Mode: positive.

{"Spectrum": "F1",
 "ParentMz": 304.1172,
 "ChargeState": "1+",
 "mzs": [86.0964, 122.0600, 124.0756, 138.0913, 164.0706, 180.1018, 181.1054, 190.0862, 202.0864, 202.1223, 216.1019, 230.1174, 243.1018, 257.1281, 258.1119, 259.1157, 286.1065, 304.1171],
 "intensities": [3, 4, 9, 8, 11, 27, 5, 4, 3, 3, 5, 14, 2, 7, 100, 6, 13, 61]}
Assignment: Fragment formulas: 258.1119 C15H16NO3+, 180.1018 C10H14NO2+. The ion is C16H18NO5+. (p = 1.00). RT 209 s.

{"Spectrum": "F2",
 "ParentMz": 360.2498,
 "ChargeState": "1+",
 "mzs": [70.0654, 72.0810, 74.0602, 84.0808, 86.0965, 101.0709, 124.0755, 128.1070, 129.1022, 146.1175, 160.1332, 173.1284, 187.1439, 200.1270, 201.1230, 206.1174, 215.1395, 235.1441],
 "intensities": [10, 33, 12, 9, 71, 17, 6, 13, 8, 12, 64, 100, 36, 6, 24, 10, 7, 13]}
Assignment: C17H34N3O5+; most likely C17H33N3O5 as [M+H]+. No structure assigned. Class: Polypeptides. (p = 0.96). RT 207 s.

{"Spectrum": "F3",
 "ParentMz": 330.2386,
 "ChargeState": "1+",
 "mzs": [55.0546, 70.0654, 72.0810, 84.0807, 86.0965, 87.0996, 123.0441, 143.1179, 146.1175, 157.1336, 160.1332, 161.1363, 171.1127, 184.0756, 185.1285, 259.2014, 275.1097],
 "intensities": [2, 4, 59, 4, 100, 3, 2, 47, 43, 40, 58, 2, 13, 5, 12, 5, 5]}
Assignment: Fragments: 86.0965 C5H12N+, 72.0810 C4H10N+. C16H32N3O4+; most likely C16H31N3O4 as [M+H]+. No structure assigned. Class: Polypeptides. (p = 0.93). RT 206 s.

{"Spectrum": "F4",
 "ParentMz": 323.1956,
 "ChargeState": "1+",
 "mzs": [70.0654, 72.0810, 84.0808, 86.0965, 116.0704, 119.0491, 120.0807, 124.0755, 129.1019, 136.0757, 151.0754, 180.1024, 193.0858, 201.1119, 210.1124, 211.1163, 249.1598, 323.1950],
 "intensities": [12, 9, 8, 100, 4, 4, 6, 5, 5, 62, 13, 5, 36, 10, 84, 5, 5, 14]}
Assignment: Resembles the [M+H]+ spectrum of Ile-Tyr (CCC(C)C(N)C(=O)NC(Cc1ccc(O)cc1)C(=O)O, m/z 295.1652); the precursor differs by +C2H4. 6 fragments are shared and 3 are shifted. So [M+H]+ of C17H26N2O4. The formula is firmer than the structure. RT 194 s.

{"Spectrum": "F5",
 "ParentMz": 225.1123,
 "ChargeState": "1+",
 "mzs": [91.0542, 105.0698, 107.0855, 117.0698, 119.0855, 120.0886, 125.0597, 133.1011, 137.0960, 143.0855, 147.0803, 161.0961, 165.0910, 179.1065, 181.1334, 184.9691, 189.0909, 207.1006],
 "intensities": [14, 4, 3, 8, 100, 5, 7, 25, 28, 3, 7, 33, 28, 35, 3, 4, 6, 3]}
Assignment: Peaks explained: 179.1065 C11H15O2+, 161.0961 C11H13O+, 137.0960 C9H13O+, 119.0855 C9H11+. C12H17O4+; most likely C12H16O4 as [M+H]+. No structure assigned. (p = 0.72). RT 158 s.

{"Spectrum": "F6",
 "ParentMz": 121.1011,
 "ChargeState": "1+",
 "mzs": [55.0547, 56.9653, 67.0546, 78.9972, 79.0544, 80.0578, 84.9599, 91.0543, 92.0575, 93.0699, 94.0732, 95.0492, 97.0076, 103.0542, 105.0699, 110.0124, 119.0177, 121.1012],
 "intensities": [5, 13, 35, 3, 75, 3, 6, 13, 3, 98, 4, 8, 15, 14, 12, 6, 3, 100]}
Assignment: The ion is C9H13+. (p = 1.00). RT 157 s.

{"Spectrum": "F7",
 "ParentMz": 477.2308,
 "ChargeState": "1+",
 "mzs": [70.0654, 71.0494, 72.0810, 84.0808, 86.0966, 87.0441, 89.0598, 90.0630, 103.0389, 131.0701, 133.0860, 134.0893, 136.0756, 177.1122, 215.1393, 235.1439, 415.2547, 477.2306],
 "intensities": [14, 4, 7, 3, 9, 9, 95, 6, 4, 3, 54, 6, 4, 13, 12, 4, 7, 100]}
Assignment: The ion is C21H34N4NaO7+. Another ion of the same compound would help confirm this. (p = 0.91). RT 152 s.

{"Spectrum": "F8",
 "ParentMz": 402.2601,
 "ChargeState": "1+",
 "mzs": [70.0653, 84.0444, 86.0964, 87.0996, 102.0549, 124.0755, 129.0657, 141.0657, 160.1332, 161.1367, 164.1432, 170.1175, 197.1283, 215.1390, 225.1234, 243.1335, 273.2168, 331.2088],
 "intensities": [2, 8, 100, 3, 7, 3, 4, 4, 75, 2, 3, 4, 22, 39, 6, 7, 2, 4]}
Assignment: C19H36N3O6+; most likely C19H35N3O6 as [M+H]+. No structure assigned. Class: Polypeptides. (p = 0.98). RT 227 s.

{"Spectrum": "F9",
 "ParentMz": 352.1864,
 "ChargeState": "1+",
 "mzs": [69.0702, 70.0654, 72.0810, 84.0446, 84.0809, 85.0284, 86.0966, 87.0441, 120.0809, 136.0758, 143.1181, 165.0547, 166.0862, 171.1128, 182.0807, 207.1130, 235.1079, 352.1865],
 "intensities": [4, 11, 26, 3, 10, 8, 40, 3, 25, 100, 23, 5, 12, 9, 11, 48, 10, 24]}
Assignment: C17H26N3O5+; most likely C17H25N3O5 as [M+H]+. No structure assigned. (p = 0.94). RT 102 s.

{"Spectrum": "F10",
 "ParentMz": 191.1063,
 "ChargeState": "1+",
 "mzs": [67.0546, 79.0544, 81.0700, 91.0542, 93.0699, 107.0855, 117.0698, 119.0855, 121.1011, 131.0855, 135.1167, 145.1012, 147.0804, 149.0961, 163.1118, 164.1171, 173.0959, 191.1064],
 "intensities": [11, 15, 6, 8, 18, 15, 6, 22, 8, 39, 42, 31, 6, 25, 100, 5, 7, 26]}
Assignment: The ion is C12H15O2+. (p = 1.00). RT 154 s.

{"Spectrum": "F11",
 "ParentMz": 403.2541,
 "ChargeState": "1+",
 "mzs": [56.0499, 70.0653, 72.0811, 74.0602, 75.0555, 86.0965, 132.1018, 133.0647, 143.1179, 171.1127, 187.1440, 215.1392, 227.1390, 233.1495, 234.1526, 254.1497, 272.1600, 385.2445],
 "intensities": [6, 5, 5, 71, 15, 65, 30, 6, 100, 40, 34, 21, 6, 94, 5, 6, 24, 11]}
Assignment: C18H35N4O6+; most likely C18H34N4O6 as [M+H]+. No structure assigned. (p = 0.99). RT 175 s.

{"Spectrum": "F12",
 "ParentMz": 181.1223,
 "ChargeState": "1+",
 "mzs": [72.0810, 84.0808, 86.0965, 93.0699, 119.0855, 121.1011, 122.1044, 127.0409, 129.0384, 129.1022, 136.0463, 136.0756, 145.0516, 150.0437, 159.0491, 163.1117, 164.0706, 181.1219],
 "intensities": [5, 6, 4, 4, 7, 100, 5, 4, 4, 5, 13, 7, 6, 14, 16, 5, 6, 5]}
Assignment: Peaks explained: 121.1011 C9H13+, 119.0855 C9H11+. The ion is C11H17O2+. (p = 0.99). RT 156 s.

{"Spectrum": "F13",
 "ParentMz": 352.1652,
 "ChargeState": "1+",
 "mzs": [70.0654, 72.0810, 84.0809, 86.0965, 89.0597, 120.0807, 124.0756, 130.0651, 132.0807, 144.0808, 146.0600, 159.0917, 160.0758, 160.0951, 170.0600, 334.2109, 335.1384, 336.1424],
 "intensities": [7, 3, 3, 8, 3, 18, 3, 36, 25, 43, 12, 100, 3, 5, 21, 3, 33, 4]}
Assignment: [M+H]+, C20H21N3O3, NC(Cc1c[nH]c2ccccc12)C(=O)NC(Cc1ccccc1)C(=O)O, Trp-Phe [level 2] Regioisomers cannot be ruled out by MS2. Compound class: Organic acids and derivatives > Carboxylic acids and derivatives. RT 198 s.

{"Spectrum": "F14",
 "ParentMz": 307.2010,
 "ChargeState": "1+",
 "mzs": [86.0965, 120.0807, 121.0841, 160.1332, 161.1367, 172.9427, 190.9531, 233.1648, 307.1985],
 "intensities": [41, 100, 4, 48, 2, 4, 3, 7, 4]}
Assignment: C17H27N2O3+; most likely C17H26N2O3 as [M+H]+. No structure assigned. Class: Carboxylic acids and derivatives. (p = 0.98). RT 235 s.
Possible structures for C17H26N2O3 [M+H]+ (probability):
CCOC(=O)C(CC(C)C)NC(=O)C(N)Cc1ccccc1 (in silico): 20%
other: 80%

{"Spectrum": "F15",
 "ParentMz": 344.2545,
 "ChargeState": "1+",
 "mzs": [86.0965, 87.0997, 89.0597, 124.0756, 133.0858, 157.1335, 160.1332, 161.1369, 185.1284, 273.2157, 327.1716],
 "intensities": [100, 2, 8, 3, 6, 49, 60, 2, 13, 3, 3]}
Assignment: Main product ions: 185.1284 C9H17N2O2+, 160.1332 C8H18NO2+, 157.1335 C8H17N2O+, 86.0965 C5H12N+. C17H34N3O4+; most likely C17H33N3O4 as [M+H]+. No structure assigned. Class: Polypeptides. (p = 0.99). RT 229 s.

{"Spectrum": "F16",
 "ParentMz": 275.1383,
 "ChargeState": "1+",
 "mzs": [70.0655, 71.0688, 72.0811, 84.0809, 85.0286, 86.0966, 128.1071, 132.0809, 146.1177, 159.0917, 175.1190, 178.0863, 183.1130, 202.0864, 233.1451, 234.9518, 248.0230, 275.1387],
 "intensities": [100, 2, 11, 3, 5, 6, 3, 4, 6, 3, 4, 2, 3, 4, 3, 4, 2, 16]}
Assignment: The ion is C15H19N2O3+. Class: Carboxylic acids and derivatives. (p = 1.00). RT 134 s.

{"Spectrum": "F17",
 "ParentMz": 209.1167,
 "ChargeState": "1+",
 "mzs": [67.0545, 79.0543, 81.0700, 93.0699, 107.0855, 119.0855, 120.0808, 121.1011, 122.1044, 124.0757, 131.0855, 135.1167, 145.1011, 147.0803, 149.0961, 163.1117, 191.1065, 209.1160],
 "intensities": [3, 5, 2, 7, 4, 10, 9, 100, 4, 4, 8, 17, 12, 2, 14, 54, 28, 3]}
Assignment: C12H17O3+; most likely C12H16O3 as [M+H]+. No structure assigned. (p = 0.84). RT 154 s.

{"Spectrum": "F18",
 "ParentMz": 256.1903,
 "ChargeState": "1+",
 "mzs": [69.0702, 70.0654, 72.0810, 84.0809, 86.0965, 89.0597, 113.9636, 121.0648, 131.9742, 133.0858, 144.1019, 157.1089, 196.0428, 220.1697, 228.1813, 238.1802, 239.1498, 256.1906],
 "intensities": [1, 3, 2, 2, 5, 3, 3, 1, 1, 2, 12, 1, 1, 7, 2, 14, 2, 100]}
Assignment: Main product ions: 238.1802 C14H24NO2+, 220.1697 C14H22NO+, 144.1019 C7H14NO2+, 86.0965 C5H12N+, 84.0809 C5H10N+, 70.0654 C4H8N+. C14H26NO3+; most likely C14H25NO3 as [M+H]+. No structure assigned. (p = 0.84). RT 133 s.

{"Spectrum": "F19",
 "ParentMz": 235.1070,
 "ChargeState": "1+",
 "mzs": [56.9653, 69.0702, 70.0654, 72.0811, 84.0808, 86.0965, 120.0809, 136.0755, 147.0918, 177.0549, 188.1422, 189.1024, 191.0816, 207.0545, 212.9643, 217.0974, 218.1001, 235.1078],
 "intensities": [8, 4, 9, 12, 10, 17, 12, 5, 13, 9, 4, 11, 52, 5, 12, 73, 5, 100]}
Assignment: C12H15N2O3+; most likely C12H14N2O3 as [M+H]+. No structure assigned. (p = 0.89). RT 171 s.
Possible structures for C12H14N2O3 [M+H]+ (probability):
4-(2-hydroxyethyl)-6,7-dimethyl-1H-quinoxaline-2,3-dione, Cc1cc2[nH]c(=O)c(=O)n(CCO)c2cc1C: 32%
other: 68%

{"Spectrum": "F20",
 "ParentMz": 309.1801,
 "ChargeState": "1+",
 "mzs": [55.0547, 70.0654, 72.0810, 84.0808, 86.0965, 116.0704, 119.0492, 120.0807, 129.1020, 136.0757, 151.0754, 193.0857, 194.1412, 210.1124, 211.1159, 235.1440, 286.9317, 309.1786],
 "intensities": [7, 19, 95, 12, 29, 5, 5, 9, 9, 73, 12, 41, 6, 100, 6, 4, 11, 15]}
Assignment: Fragment formulas: 210.1124 C11H16NO3+, 193.0857 C11H13O3+, 136.0757 C8H10NO+, 86.0965 C5H12N+, 72.0810 C4H10N+, 70.0654 C4H8N+. C16H25N2O4+; most likely C16H24N2O4 as [M+H]+. No structure assigned. Class: Carboxylic acids and derivatives. (p = 0.93). RT 173 s.
Possible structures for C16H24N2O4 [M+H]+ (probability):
CCOC(=O)C(Cc1ccc(O)cc1)NC(=O)C(N)C(C)C (in silico): 20%
other: 80%

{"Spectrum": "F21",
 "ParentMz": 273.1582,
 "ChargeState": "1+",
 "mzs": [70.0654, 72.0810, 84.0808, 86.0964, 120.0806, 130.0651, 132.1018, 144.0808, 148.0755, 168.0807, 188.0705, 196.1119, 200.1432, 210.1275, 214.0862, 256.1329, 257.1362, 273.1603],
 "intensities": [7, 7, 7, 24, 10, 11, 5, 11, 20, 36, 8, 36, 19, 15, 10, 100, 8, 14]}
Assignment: C16H21N2O2+; most likely C16H20N2O2 as [M+H]+. No structure assigned. (p = 0.84). RT 186 s.
Possible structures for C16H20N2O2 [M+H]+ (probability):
CCCCC1NC(C(=O)O)Cc2c1[nH]c1ccccc21: 46%
CC(C)CC1NC(C(=O)O)Cc2c1[nH]c1ccccc21: 16%
other: 38%

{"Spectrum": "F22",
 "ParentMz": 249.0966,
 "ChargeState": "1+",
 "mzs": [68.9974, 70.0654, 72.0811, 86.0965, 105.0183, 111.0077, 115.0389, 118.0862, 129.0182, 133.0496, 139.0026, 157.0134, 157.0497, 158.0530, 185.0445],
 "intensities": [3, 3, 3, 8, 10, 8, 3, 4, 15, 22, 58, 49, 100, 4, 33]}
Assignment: C10H17O7+; most likely C10H16O7 as [M+H]+. No structure assigned. (p = 1.00). RT 149 s.
Possible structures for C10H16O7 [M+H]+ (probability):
5-ethoxy-3-ethoxycarbonyl-3-hydroxy-5-oxopentanoic acid, CCOC(=O)CC(O)(CC(=O)O)C(=O)OCC: 30%
CCOC(=O)CC(O)(CC(=O)OCC)C(=O)O: 29%
2-ethoxy-2-(2-ethoxy-2-oxoethyl)butanedioic acid, CCOC(=O)CC(CC(=O)O)(OCC)C(=O)O: 5%
other: 36%

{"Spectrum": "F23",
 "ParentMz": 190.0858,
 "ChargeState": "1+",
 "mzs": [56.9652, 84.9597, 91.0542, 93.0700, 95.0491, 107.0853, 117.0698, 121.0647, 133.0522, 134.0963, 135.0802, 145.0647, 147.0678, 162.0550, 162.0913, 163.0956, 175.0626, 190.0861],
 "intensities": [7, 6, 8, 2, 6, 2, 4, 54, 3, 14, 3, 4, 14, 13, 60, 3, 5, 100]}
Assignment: The ion is C11H12NO2+. (p = 1.00). RT 181 s.

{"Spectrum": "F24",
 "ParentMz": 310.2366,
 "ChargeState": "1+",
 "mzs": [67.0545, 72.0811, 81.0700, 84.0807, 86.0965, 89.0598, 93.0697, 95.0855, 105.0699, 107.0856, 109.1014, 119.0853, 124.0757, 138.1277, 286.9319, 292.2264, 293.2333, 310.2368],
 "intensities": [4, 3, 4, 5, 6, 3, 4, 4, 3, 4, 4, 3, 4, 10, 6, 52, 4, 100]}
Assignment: Best ion formula, uncertain: C18H32NO3+. Another ion of the same compound would help confirm this. (p = 0.84). RT 237 s.

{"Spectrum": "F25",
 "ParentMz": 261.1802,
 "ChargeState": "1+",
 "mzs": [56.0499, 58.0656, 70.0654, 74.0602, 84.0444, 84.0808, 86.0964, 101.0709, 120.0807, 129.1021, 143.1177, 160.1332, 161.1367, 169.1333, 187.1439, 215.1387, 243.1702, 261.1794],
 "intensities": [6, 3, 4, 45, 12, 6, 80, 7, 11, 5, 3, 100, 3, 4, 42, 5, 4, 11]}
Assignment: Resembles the [M+H]+ spectrum of Thr-Ile (CCC(C)C(NC(=O)C(N)C(C)O)C(=O)O, m/z 233.1496); the precursor differs by +C2H4. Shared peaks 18, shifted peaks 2. Formula C12H24N2O4, [M+H]+. The formula is firmer than the structure. RT 172 s.

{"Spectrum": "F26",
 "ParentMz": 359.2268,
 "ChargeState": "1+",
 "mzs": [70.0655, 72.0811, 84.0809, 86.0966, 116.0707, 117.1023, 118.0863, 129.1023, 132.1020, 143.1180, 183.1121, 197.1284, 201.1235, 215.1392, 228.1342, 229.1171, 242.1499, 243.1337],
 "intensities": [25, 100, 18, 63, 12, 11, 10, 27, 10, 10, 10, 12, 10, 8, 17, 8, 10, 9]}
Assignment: C16H31N4O5+; most likely C16H30N4O5 as [M+H]+. No structure assigned. (p = 0.97). RT 138 s.

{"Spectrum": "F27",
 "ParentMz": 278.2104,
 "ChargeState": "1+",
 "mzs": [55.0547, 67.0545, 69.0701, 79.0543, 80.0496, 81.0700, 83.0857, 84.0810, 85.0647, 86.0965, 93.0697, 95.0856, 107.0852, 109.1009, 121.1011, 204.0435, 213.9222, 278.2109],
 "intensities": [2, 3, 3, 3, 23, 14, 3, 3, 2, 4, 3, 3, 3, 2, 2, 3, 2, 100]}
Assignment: Main product ions: 86.0965 C5H12N+, 81.0700 C6H9+, 80.0496 C5H6N+. The ion is C17H28NO2+. (p = 0.93). RT 237 s.

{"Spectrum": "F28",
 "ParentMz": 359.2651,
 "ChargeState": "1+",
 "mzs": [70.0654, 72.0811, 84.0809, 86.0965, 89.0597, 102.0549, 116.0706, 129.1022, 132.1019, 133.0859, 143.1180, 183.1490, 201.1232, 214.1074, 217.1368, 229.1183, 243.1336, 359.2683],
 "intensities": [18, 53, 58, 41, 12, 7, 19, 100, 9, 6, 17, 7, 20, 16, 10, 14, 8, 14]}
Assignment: C17H35N4O4+; most likely C17H34N4O4 as [M+H]+. No structure assigned. (p = 0.99). RT 148 s.
Possible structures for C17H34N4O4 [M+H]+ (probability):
Lys-Val-Ile, CCC(C)C(NC(=O)C(NC(=O)C(N)CCCCN)C(C)C)C(=O)O: 16%
Lys-Val-Leu, CC(C)CC(NC(=O)C(NC(=O)C(N)CCCCN)C(C)C)C(=O)O: 5%
Lys-Ile-Val, CCC(C)C(NC(=O)C(N)CCCCN)C(=O)NC(C(=O)O)C(C)C: 4%
other: 75%

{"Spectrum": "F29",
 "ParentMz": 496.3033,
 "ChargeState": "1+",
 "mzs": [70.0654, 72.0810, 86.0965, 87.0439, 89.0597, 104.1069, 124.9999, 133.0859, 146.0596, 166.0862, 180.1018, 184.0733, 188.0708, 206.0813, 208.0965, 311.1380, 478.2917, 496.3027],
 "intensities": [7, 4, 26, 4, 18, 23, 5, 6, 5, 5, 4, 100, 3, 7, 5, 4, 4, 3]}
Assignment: Peaks explained: 184.0733 C5H15NO4P+, 104.1069 C5H14NO+, 86.0965 C5H12N+. C23H47NO8P+; most likely C23H46NO8P as [M+H]+. No structure assigned. Class: Glycerophospholipids. (p = 0.90). RT 222 s.

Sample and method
Species: Homo sapiens
MS platform: Q Exactive
Study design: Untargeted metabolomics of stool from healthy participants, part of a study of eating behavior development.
Clinical group: healthy
Extract: ethanol-water (9:1)
Method: C18 RP-UHPLC, Q Exactive, positive mode
Material: stool
Data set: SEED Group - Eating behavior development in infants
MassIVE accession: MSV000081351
